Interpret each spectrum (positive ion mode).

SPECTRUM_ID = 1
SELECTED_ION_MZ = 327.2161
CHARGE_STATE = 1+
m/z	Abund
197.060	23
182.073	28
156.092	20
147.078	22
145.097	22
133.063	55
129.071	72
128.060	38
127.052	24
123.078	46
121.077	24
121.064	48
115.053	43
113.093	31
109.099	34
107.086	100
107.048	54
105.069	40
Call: Composition C18H31O5+; not identified further. Another ion of the same compound would help confirm this. RT 387 s.
Peak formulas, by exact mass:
- 133.063: C9H9O+
- 129.071: C10H9+
- 127.052: C10H7+
- 121.064: C8H9O+
- 115.053: C9H7+
- 107.086: C8H11+
- 107.048: C7H7O+
- 105.069: C8H9+

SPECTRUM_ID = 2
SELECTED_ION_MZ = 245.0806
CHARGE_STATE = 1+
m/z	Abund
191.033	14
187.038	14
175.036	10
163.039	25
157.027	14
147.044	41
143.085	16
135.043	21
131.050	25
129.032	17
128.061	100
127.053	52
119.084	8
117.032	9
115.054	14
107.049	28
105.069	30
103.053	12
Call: C14H13O4+; most likely C14H12O4 as [M+H]+. No structure assigned. Class: Coumarins and derivatives. RT 397 s.
Peak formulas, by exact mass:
- 191.033: C10H7O4+ loss of C4H6
- 187.038: C11H7O3+ loss of C3H6O
- 163.039: C9H7O3+ loss of C5H6O
- 147.044: C9H7O2+ loss of C5H6O2
- 143.085: C11H11+
- 135.043: C8H7O2+
- 131.050: C9H7O+
- 129.032: C9H5O+
- 127.053: C10H7+
- 117.032: C8H5O+
- 115.054: C9H7+
- 107.049: C7H7O+
- 105.069: C8H9+
- 103.053: C8H7+

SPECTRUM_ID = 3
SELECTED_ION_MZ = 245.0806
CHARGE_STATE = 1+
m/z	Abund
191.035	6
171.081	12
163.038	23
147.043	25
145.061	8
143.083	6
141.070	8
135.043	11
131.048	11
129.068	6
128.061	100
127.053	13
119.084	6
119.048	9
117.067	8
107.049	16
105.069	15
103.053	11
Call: C14H13O4+; most likely C14H12O4 as [M+H]+. No structure assigned. RT 396 s.
Peak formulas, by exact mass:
- 191.035: C10H7O4+ loss of C4H6
- 171.081: C12H11O+ loss of C2H2O3
- 163.038: C9H7O3+ loss of C5H6O
- 147.043: C9H7O2+ loss of C5H6O2
- 141.070: C11H9+
- 135.043: C8H7O2+
- 131.048: C9H7O+
- 129.068: C10H9+
- 127.053: C10H7+
- 119.048: C8H7O+
- 107.049: C7H7O+
- 105.069: C8H9+
- 103.053: C8H7+

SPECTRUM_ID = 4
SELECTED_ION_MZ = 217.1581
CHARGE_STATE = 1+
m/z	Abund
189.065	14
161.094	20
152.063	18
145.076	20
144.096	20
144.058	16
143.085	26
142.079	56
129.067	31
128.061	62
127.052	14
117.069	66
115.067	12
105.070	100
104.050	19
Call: Composition C15H21O+; not identified further. RT 461 s.
Peak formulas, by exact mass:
- 161.094: C11H13O+ loss of C4H8
- 117.069: C9H9+
- 105.070: C8H9+

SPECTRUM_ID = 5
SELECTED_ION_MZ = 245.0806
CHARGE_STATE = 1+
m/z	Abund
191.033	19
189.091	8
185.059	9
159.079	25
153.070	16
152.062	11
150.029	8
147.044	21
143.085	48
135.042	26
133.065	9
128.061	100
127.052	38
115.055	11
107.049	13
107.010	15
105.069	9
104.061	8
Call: C14H13O4+; most likely C14H12O4 as [M+H]+. No structure assigned. RT 398 s.
Peak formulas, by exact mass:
- 191.033: C10H7O4+ loss of C4H6
- 189.091: C12H13O2+ loss of C2O2
- 185.059: C12H9O2+ loss of C2H4O2
- 159.079: C11H11O+ loss of C3H2O3
- 153.070: C12H9+ loss of C2H4O4
- 147.044: C9H7O2+ loss of C5H6O2
- 143.085: C11H11+
- 135.042: C8H7O2+
- 133.065: C9H9O+
- 127.052: C10H7+
- 115.055: C9H7+
- 107.049: C7H7O+
- 105.069: C8H9+

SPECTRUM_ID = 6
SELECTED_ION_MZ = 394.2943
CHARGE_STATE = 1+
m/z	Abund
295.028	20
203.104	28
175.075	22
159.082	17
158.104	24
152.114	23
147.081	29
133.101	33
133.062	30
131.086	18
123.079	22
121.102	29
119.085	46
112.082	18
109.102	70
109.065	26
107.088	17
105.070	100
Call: Composition C23H40NO4+; not identified further. RT 410 s.
Peak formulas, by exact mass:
- 203.104: C13H15O2+
- 175.075: C11H11O2+
- 147.081: C10H11O+
- 131.086: C10H11+
- 123.079: C8H11O+
- 119.085: C9H11+
- 109.102: C8H13+
- 109.065: C7H9O+
- 105.070: C8H9+

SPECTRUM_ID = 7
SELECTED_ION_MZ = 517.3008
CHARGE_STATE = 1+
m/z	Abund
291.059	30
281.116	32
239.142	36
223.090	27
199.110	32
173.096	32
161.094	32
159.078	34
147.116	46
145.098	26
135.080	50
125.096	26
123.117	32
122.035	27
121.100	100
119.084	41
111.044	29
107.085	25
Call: Unknown. RT 434 s.

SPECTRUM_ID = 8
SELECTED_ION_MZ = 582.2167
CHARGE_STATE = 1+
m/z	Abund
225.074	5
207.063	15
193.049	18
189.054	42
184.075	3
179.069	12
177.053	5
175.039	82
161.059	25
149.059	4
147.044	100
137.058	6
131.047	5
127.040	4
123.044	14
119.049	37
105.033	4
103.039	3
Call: C27H36NO13+; most likely C27H32O13 as [M+NH4]+. No structure assigned. Class: Prenol lipids. RT 389 s.
Peak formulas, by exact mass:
- 225.074: C11H13O5+
- 207.063: C11H11O4+
- 193.049: C10H9O4+
- 189.054: C11H9O3+
- 179.069: C10H11O3+
- 177.053: C10H9O3+
- 175.039: C10H7O3+
- 161.059: C10H9O2+
- 147.044: C9H7O2+
- 137.058: C8H9O2+
- 123.044: C7H7O2+
- 119.049: C8H7O+
- 105.033: C7H5O+

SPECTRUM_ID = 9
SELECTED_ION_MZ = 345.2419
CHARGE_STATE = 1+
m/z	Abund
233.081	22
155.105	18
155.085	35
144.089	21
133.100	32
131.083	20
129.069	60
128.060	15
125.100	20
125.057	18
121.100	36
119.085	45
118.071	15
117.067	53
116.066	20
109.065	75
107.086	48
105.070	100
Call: Composition C22H33O3+; not identified further. RT 436 s.
Peak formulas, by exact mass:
- 155.105: C9H15O2+
- 155.085: C12H11+
- 129.069: C10H9+
- 119.085: C9H11+
- 109.065: C7H9O+
- 107.086: C8H11+
- 105.070: C8H9+

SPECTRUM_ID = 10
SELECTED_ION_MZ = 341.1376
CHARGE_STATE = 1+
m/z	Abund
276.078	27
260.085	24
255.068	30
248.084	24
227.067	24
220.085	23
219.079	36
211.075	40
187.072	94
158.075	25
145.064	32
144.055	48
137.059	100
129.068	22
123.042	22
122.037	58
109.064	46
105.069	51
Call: Composition C20H21O5+; not identified further. RT 374 s.
Peak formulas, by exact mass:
- 219.079: C16H11O+
- 211.075: C14H11O2+
- 145.064: C10H9O+
- 137.059: C8H9O2+
- 129.068: C10H9+
- 109.064: C7H9O+
- 105.069: C8H9+

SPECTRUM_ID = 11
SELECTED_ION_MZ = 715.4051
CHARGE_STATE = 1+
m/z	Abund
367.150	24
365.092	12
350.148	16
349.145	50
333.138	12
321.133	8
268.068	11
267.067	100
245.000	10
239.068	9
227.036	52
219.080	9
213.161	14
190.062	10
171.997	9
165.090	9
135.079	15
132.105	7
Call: Not annotated. RT 444 s.

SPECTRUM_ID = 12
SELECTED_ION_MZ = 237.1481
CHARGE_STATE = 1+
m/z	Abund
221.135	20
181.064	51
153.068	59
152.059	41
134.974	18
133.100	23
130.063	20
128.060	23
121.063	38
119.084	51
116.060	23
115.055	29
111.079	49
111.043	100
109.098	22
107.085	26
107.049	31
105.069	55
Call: C14H21O3+; most likely C14H20O3 as [M+H]+. No structure assigned. RT 445 s.
Peak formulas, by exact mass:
- 153.068: C12H9+ loss of C2H12O3
- 121.063: C8H9O+
- 119.084: C9H11+
- 111.079: C7H11O+
- 111.043: C6H7O2+
- 107.085: C8H11+
- 107.049: C7H7O+
- 105.069: C8H9+

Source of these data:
Source: Oldenlandia diffusa
Mass spectrometer: 6545 Q-TOF LC/MS
Preparation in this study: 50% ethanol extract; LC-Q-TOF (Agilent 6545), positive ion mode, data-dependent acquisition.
Study design: Herbal medicine extract of Oldenlandia diffusa (BHSSC) was prepared with 50% ethanol and profiled by LC-Q-TOF in positive ion mode. Five replicate data-dependent acquisition runs are provided with no comparison groups.
Sample metadata: extract: 50% ethanol; material: herbal medicine (traditional Chinese medicine) extract
Title: TCM BHSSC 50% EtOH extract Positive ion data
